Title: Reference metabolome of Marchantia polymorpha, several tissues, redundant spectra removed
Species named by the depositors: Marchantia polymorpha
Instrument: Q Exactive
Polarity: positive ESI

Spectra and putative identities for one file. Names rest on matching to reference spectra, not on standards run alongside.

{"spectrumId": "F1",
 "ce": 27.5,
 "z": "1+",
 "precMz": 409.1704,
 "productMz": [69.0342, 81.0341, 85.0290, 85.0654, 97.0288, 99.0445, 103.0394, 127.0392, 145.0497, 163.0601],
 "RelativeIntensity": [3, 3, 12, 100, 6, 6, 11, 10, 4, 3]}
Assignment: Ion formula probably C17H29O11+. Confidence 0.81.
Assigned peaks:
  145.0497 C6H9O4+
  127.0392 C6H7O3+
  103.0394 C4H7O3+
  99.0445 C5H7O2+
  97.0288 C5H5O2+
  85.0654 C5H9O+
  85.0290 C4H5O2+

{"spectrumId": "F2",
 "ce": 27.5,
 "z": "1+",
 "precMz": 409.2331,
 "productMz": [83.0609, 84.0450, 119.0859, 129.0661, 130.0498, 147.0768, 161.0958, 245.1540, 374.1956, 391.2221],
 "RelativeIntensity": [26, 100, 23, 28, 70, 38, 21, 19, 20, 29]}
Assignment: The ion is C21H33N2O6+. Confidence 0.98.
Assigned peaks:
  245.1540 C16H21O2+ (C5H12N2O4 lost)
  161.0958 C11H13O+
  147.0768 C5H11N2O3+
  130.0498 C5H8NO3+
  129.0661 C5H9N2O2+
  119.0859 C9H11+
  84.0450 C4H6NO+
  83.0609 C4H7N2+

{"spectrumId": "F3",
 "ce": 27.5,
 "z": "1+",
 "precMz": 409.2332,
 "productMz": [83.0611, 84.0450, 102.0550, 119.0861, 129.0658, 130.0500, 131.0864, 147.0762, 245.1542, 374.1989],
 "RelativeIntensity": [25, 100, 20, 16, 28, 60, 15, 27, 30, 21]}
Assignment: The ion is C21H33N2O6+. Confidence 0.98.
Assigned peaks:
  245.1542 C16H21O2+ (C5H12N2O4 lost)
  147.0762 C5H11N2O3+
  131.0864 C10H11+
  130.0500 C5H8NO3+
  129.0658 C5H9N2O2+
  119.0861 C9H11+
  102.0550 C4H8NO2+
  84.0450 C4H6NO+
  83.0611 C4H7N2+

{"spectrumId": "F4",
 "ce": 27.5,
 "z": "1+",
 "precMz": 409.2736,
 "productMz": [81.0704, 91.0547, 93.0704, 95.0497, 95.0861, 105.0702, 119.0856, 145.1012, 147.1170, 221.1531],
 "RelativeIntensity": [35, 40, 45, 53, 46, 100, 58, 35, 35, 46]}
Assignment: The ion is C27H37O3+. Confidence 0.99.
Assigned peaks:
  147.1170 C11H15+
  145.1012 C11H13+
  119.0856 C9H11+
  105.0702 C8H9+
  95.0861 C7H11+
  95.0497 C6H7O+
  93.0704 C7H9+
  91.0547 C7H7+
  81.0704 C6H9+

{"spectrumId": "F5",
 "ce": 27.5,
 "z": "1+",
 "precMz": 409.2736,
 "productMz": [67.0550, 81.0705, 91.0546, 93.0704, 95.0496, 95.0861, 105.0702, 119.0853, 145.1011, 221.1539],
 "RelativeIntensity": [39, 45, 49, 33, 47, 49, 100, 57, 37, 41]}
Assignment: The ion is C27H37O3+. Confidence 0.99.
Assigned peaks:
  221.1539 C14H21O2+ (C13H16O lost)
  145.1011 C11H13+
  119.0853 C9H11+
  105.0702 C8H9+
  95.0861 C7H11+
  95.0496 C6H7O+
  93.0704 C7H9+
  91.0546 C7H7+
  81.0705 C6H9+
  67.0550 C5H7+

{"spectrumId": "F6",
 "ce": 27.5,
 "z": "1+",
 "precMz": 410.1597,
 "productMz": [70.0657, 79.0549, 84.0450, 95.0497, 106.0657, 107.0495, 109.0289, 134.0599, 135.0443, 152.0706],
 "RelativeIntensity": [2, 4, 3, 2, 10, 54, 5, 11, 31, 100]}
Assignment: Ion formula probably C23H24NO6+. Confidence 0.67.
Assigned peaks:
  152.0706 C8H10NO2+
  135.0443 C8H7O2+
  134.0599 C8H8NO+
  109.0289 C6H5O2+
  107.0495 C7H7O+
  106.0657 C7H8N+

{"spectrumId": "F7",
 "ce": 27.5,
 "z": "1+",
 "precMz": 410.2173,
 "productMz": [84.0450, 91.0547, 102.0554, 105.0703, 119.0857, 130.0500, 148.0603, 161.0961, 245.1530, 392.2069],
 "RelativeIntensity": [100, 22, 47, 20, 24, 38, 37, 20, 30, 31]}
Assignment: Ion C21H32NO7+, likely [M+H]+ of C21H31NO7; structure open. Confidence 0.84.
Assigned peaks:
  392.2069 C21H30NO6+ (H2O lost)
  161.0961 C11H13O+
  148.0603 C5H10NO4+
  130.0500 C5H8NO3+
  119.0857 C9H11+
  105.0703 C8H9+
  102.0554 C4H8NO2+
  91.0547 C7H7+
  84.0450 C4H6NO+

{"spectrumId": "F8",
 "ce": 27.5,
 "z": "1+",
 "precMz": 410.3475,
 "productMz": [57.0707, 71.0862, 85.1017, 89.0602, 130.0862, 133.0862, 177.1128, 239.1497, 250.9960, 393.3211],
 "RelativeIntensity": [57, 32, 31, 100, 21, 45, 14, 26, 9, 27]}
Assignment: The ion is C21H48NO6+. Likely class: Organooxygen compounds. Confidence 1.00.
Assigned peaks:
  393.3211 C21H45O6+ (NH3 lost)
  239.1497 C10H23O6+ (C11H25N lost)
  85.1017 C6H13+
  71.0862 C5H11+
  57.0707 C4H9+

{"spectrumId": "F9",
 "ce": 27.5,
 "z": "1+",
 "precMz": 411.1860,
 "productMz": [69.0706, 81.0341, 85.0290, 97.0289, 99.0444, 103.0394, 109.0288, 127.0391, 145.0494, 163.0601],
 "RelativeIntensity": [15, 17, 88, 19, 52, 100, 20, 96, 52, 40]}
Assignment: Ion C17H31O11+, likely [M+H]+ of C17H30O11; structure open. Likely class: Saccharolipids. Confidence 0.95.
Assigned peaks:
  163.0601 C6H11O5+
  145.0494 C6H9O4+
  127.0391 C6H7O3+
  109.0288 C6H5O2+
  103.0394 C4H7O3+
  99.0444 C5H7O2+
  97.0289 C5H5O2+
  85.0290 C4H5O2+
  81.0341 C5H5O+
  69.0706 C5H9+
Possible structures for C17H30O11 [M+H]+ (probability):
  CC(O)CC(C)OC1OC(COC(=O)CC(C)(O)CC(=O)O)C(O)C(O)C1O (in silico), p=0.13
  not listed, p=0.87

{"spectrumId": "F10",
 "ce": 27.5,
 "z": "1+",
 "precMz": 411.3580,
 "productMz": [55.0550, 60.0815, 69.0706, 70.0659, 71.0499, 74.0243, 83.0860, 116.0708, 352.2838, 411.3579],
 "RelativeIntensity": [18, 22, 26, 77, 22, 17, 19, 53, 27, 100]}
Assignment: The ion is C24H47N2O3+. Likely class: Carboxylic acids and derivatives. Confidence 0.97.
Assigned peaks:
  411.3579 precursor
  116.0708 C5H10NO2+
  83.0860 C6H11+
  74.0243 C2H4NO2+
  71.0499 C4H7O+
  70.0659 C4H8N+
  69.0706 C5H9+
  60.0815 C3H10N+
  55.0550 C4H7+

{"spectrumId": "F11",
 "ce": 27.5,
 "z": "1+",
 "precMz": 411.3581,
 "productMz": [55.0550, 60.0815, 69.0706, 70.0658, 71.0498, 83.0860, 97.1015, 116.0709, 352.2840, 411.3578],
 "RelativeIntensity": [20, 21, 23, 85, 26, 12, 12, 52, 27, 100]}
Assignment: The ion is C24H47N2O3+. Likely class: Carboxylic acids and derivatives. Confidence 0.97.
Assigned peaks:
  411.3578 precursor
  116.0709 C5H10NO2+
  97.1015 C7H13+
  83.0860 C6H11+
  71.0498 C4H7O+
  70.0658 C4H8N+
  69.0706 C5H9+
  60.0815 C3H10N+
  55.0550 C4H7+

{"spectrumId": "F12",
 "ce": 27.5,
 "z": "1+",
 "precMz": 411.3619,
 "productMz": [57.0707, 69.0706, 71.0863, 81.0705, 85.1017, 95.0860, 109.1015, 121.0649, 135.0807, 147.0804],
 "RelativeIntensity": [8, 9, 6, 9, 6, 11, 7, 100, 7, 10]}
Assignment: The ion is C29H47O+. Confidence 1.00.
Assigned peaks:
  147.0804 C10H11O+
  135.0807 C9H11O+
  121.0649 C8H9O+
  109.1015 C8H13+
  95.0860 C7H11+
  85.1017 C6H13+
  81.0705 C6H9+
  71.0863 C5H11+
  69.0706 C5H9+
  57.0707 C4H9+

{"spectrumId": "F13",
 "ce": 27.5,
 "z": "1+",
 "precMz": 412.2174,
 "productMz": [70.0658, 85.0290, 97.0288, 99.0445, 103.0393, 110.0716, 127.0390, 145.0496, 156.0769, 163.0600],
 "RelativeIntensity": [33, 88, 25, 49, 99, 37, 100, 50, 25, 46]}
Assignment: The ion is C17H34NO10+. Likely class: Saccharolipids. Confidence 1.00.
Assigned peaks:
  163.0600 C6H11O5+
  145.0496 C6H9O4+
  127.0390 C6H7O3+
  103.0393 C4H7O3+
  99.0445 C5H7O2+
  97.0288 C5H5O2+
  85.0290 C4H5O2+

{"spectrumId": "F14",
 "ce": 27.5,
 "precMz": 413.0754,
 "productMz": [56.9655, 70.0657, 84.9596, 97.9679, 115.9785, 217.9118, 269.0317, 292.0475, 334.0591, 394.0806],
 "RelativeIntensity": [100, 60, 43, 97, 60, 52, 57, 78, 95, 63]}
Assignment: Not annotated.

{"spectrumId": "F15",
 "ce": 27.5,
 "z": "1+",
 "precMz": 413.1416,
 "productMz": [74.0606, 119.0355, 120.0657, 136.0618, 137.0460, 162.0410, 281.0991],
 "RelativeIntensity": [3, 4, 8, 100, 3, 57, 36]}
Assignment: [M+H]+ of N6-Threonylcarbamoyladenosine (C15H20N6O8); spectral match. CC(O)C(NC(=O)Nc1ncnc2c1ncn2C1OC(CO)C(O)C1O)C(=O)O Stereochemistry is not determined. (Nucleosides, nucleotides, and analogues > Purine nucleosides).
Assigned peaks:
  136.0618 C5H6N5+ protonated adenine
  120.0657 C4H10NO3+
  119.0355 C5H3N4+
  74.0606 C3H8NO+

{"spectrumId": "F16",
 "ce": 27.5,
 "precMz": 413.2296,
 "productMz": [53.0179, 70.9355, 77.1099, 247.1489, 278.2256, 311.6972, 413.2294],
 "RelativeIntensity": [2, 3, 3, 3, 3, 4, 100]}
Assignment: No confident match or formula.

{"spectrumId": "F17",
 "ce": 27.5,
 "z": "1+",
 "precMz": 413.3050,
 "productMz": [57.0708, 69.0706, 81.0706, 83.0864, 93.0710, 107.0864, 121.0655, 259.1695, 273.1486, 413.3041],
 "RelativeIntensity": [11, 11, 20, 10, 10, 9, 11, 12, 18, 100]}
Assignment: The ion is C27H41O3+. Confidence 0.98.
Assigned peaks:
  413.3041 precursor
  273.1486 C17H21O3+ (C10H20 lost)
  259.1695 C17H23O2+ (C10H18O lost)
  121.0655 C8H9O+
  107.0864 C8H11+
  93.0710 C7H9+
  83.0864 C6H11+
  81.0706 C6H9+
  69.0706 C5H9+
  57.0708 C4H9+
Possible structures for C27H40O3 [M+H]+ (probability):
  CC(C)CCCC(C)C1CC(=O)C2=C3C(=O)CC4CC(=O)CCC4(C)C3CCC21C, p=0.08
  CCCCCC(C)C(C)c1cc(OC(C)=O)c2c(c1)OC(C)(C)C1=C2C(C)CCC1, p=0.05
  CCCCCCC(C)(C)c1cc(OC)c(C2C=C(C=O)C3CC2C3(C)C)c(OC)c1, p=0.03
  not listed, p=0.84

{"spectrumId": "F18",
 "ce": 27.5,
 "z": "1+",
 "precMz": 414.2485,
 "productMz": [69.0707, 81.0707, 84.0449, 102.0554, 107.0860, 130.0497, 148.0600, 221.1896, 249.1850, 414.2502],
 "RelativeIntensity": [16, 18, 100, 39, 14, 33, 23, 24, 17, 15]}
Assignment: Ion C21H36NO7+, likely [M+H]+ of C21H35NO7; structure open. Confidence 0.92.
Assigned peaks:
  414.2502 precursor
  249.1850 C16H25O2+ (C5H11NO5 lost)
  148.0600 C5H10NO4+
  130.0497 C5H8NO3+
  107.0860 C8H11+
  102.0554 C4H8NO2+
  84.0449 C4H6NO+
  81.0707 C6H9+
  69.0707 C5H9+

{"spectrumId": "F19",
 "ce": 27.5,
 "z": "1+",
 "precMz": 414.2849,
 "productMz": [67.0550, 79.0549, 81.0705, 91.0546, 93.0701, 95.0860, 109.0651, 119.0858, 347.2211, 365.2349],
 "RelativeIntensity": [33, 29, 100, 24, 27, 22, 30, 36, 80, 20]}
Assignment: Ion C22H40NO6+, likely [M+NH4]+ of C22H36O6; structure open. Confidence 0.97.
Assigned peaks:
  119.0858 C9H11+
  109.0651 C7H9O+
  95.0860 C7H11+
  93.0701 C7H9+
  91.0546 C7H7+
  81.0705 C6H9+
  79.0549 C6H7+
  67.0550 C5H7+

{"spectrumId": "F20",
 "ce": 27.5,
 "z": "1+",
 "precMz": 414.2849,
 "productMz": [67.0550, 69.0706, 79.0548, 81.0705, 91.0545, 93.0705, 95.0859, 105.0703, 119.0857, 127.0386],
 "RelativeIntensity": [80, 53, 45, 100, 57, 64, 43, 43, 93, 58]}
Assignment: Ion C22H40NO6+, likely [M+NH4]+ of C22H36O6; structure open. Confidence 0.97.
Assigned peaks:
  127.0386 C6H7O3+
  119.0857 C9H11+
  105.0703 C8H9+
  95.0859 C7H11+
  93.0705 C7H9+
  91.0545 C7H7+
  81.0705 C6H9+
  79.0548 C6H7+
  69.0706 C5H9+
  67.0550 C5H7+

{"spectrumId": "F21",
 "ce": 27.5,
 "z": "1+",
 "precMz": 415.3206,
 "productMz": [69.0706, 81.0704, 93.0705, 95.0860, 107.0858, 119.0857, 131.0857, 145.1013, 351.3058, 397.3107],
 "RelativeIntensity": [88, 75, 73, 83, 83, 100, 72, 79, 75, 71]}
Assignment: The ion is C27H43O3+. Likely class: Steroids and steroid derivatives. Confidence 0.99.
Assigned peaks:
  397.3107 C27H41O2+ (H2O lost)
  351.3058 C26H39+ (CH2O2 + H2O lost)
  145.1013 C11H13+
  131.0857 C10H11+
  119.0857 C9H11+
  107.0858 C8H11+
  95.0860 C7H11+
  93.0705 C7H9+
  81.0704 C6H9+
  69.0706 C5H9+

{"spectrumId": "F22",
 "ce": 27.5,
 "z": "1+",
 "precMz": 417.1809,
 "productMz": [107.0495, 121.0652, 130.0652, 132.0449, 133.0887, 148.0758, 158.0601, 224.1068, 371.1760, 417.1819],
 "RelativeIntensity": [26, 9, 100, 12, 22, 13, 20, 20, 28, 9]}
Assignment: Ion formula probably C25H25N2O4+. Confidence 0.79.
Assigned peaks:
  417.1819 precursor
  371.1760 C24H23N2O2+ (CH2O2 lost)
  224.1068 C15H14NO+ (C10H11NO3 lost)
  158.0601 C10H8NO+
  148.0758 C9H10NO+
  132.0449 C8H6NO+
  130.0652 C9H8N+
  121.0652 C8H9O+
  107.0495 C7H7O+

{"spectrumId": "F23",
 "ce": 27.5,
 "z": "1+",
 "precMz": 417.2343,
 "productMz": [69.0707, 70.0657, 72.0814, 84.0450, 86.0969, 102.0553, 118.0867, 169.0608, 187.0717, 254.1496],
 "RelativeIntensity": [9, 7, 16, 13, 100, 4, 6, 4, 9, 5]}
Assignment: Ion C18H33N4O7+, likely [M+H]+ of C18H32N4O7; structure open. Confidence 0.92.
Assigned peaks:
  254.1496 C12H20N3O3+ (C6H13NO4 lost)
  187.0717 C7H11N2O4+
  118.0867 C5H12NO2+
  86.0969 C5H12N+
  84.0450 C4H6NO+
  72.0814 C4H10N+
  70.0657 C4H8N+
  69.0707 C5H9+

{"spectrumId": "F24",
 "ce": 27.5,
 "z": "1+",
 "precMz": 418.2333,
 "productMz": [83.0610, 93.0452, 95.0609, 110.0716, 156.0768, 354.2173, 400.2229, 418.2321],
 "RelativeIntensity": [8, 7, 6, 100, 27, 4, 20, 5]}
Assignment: Ion C22H32N3O5+, likely [M+H]+ of C22H31N3O5; structure open. Likely class: Carboxylic acids and derivatives. Confidence 0.93.
Assigned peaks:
  418.2321 precursor
  400.2229 C22H30N3O4+ (H2O lost)
  156.0768 C6H10N3O2+
  110.0716 C5H8N3+
  95.0609 C5H7N2+
  93.0452 C5H5N2+
  83.0610 C4H7N2+

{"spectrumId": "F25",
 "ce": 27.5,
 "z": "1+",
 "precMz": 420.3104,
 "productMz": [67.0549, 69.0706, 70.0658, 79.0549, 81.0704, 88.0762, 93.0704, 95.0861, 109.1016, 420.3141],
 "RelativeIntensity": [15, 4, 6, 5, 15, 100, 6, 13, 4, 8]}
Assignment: The ion is C25H42NO4+. Confidence 0.96.
Assigned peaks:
  420.3141 precursor
  109.1016 C8H13+
  95.0861 C7H11+
  93.0704 C7H9+
  88.0762 C4H10NO+
  81.0704 C6H9+
  79.0549 C6H7+
  70.0658 C4H8N+
  67.0549 C5H7+

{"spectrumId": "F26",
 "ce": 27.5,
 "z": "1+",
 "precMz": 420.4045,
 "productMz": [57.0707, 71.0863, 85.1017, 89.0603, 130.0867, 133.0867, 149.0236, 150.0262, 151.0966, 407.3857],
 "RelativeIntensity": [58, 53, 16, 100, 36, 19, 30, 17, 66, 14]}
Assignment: The ion is C24H54NO4+. Confidence 0.99.
Assigned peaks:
  151.0966 C6H15O4+
  85.1017 C6H13+
  71.0863 C5H11+
  57.0707 C4H9+

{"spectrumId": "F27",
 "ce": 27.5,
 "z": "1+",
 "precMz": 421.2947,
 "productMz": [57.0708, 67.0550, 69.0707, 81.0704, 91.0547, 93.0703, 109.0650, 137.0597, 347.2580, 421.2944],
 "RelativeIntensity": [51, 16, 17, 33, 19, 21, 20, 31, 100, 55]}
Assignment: The ion is C25H41O5+. Confidence 0.98.
Assigned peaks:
  421.2944 precursor
  347.2580 C22H35O3+ (C3H6O2 lost)
  137.0597 C8H9O2+
  109.0650 C7H9O+
  93.0703 C7H9+
  91.0547 C7H7+
  81.0704 C6H9+
  69.0707 C5H9+
  67.0550 C5H7+
  57.0708 C4H9+

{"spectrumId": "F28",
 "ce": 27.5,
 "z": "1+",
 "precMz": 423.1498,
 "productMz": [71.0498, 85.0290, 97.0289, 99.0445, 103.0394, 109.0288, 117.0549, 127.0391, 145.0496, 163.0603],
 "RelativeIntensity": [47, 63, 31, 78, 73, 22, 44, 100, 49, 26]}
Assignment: The ion is C17H27O12+. Confidence 0.94.
Assigned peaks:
  163.0603 C6H11O5+
  145.0496 C6H9O4+
  127.0391 C6H7O3+
  117.0549 C5H9O3+
  109.0288 C6H5O2+
  103.0394 C4H7O3+
  99.0445 C5H7O2+
  97.0289 C5H5O2+
  85.0290 C4H5O2+
  71.0498 C4H7O+

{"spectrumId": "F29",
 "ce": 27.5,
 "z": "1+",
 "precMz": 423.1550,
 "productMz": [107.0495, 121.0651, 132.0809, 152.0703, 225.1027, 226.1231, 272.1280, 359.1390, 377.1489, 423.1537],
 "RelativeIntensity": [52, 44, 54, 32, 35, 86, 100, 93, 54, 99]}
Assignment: Ion C23H23N2O6+, likely [M+H]+ of C23H22N2O6; structure open. Confidence 0.89.
Assigned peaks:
  423.1537 precursor
  359.1390 C22H19N2O3+ (CH2O2 + H2O lost)
  272.1280 C16H18NO3+ (C7H5NO3 lost)
  226.1231 C15H16NO+ (C8H7NO5 lost)
  225.1027 C14H13N2O+ (C9H10O5 lost)
  152.0703 C8H10NO2+
  132.0809 C9H10N+
  121.0651 C8H9O+
  107.0495 C7H7O+

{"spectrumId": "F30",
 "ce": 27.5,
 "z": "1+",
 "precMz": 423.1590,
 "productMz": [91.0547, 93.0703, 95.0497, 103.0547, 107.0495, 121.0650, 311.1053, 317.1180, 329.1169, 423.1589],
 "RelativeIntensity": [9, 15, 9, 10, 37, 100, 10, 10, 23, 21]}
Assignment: Level 4: C28H23O4+.
Assigned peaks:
  423.1589 precursor
  317.1180 C21H17O3+ (C7H6O lost)
  121.0650 C8H9O+
  107.0495 C7H7O+
  103.0547 C8H7+
  95.0497 C6H7O+
  93.0703 C7H9+
  91.0547 C7H7+

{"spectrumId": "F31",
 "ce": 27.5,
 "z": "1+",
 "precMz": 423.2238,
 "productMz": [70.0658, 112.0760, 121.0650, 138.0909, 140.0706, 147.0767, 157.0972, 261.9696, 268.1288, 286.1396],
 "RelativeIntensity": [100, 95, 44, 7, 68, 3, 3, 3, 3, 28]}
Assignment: The ion is C20H31N4O6+. Likely class: Carboxylic acids and derivatives. Confidence 0.91.
Assigned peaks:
  286.1396 C12H20N3O5+ (C8H11NO lost)
  140.0706 C7H10NO2+
  138.0909 C8H12NO+
  121.0650 C8H9O+
  112.0760 C6H10NO+
  70.0658 C4H8N+

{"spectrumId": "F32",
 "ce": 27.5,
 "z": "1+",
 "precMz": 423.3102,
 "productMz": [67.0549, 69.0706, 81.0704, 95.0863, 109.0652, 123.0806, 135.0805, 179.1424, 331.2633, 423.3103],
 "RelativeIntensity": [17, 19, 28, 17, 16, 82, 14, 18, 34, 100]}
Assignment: The ion is C25H43O5+. Confidence 0.98.
Assigned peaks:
  423.3103 precursor
  331.2633 C22H35O2+ (C3H8O3 lost)
  135.0805 C9H11O+
  123.0806 C8H11O+
  109.0652 C7H9O+
  95.0863 C7H11+
  81.0704 C6H9+
  69.0706 C5H9+
  67.0549 C5H7+

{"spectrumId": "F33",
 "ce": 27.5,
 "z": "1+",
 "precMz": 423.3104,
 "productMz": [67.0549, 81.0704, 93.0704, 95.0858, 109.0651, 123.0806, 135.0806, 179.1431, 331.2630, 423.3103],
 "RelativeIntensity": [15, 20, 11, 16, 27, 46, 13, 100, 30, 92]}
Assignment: The ion is C25H43O5+. Confidence 0.97.
Assigned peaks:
  423.3103 precursor
  331.2630 C22H35O2+ (C3H8O3 lost)
  179.1431 C12H19O+
  135.0806 C9H11O+
  123.0806 C8H11O+
  109.0651 C7H9O+
  95.0858 C7H11+
  93.0704 C7H9+
  81.0704 C6H9+
  67.0549 C5H7+

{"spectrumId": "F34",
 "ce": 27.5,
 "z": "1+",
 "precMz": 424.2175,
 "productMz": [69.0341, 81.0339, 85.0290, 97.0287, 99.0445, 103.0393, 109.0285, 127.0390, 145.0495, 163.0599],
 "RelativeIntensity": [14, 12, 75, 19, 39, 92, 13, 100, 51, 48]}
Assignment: Ion C18H34NO10+, likely [M+NH4]+ of C18H30O10; structure open. Likely class: Saccharolipids. Confidence 0.99.
Assigned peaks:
  163.0599 C6H11O5+
  145.0495 C6H9O4+
  127.0390 C6H7O3+
  109.0285 C6H5O2+
  103.0393 C4H7O3+
  99.0445 C5H7O2+
  97.0287 C5H5O2+
  85.0290 C4H5O2+
  81.0339 C5H5O+
  69.0341 C4H5O+
Possible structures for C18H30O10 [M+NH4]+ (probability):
  CCC=CCCOC1OC(COC(=O)CC(C)(O)CC(=O)O)C(O)C(O)C1O (in silico), p=0.16
  not listed, p=0.84

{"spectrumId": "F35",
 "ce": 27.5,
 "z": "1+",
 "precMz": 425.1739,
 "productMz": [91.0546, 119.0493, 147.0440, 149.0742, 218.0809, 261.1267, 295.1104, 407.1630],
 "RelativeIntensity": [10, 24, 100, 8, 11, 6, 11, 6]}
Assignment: Ion C20H29N2O6S+, likely [M+H]+ of C20H28N2O6S; structure open. Confidence 0.99.
Assigned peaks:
  261.1267 C11H21N2O3S+ (C9H8O3 lost)
  218.0809 C12H12NO3+
  149.0742 C5H13N2OS+
  147.0440 C9H7O2+
  119.0493 C8H7O+
  91.0546 C7H7+
Possible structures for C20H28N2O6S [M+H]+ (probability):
  CC(C)(CO)C(O)C(=O)NCCC(=O)NCCSC(=O)C=Cc1ccc(O)cc1 (in silico), p=0.17
  not listed, p=0.83

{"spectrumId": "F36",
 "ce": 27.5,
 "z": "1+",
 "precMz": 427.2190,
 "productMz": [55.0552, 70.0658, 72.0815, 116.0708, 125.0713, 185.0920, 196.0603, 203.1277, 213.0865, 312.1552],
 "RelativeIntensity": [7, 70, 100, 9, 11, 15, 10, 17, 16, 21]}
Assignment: Ion C19H31N4O7+, likely [M+H]+ of C19H30N4O7; structure open. Confidence 0.92.
Assigned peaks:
  203.1277 C10H19O4+
  196.0603 C9H10NO4+
  185.0920 C8H13N2O3+
  125.0713 C6H9N2O+
  116.0708 C5H10NO2+
  72.0815 C4H10N+
  70.0658 C4H8N+
  55.0552 C4H7+

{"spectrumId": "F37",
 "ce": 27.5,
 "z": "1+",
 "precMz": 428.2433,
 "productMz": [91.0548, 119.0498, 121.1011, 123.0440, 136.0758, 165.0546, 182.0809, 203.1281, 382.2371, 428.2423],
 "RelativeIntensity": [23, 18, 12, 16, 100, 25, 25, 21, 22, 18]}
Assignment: The ion is C25H34NO5+. Likely class: Carboxylic acids and derivatives. Confidence 0.97.
Assigned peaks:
  428.2423 precursor
  203.1281 C10H19O4+
  182.0809 C9H12NO3+
  165.0546 C9H9O3+
  136.0758 C8H10NO+
  123.0440 C7H7O2+
  121.1011 C9H13+
  119.0498 C8H7O+
  91.0548 C7H7+

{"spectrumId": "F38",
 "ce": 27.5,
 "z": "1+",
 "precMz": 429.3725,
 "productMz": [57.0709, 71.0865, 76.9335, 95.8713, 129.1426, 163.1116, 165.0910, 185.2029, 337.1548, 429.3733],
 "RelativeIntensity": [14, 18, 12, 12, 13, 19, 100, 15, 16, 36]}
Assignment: The ion is C29H49O2+. Confidence 0.96.
Assigned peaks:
  429.3733 precursor
  165.0910 C10H13O2+
  163.1116 C11H15O+
  71.0865 C5H11+
  57.0709 C4H9+
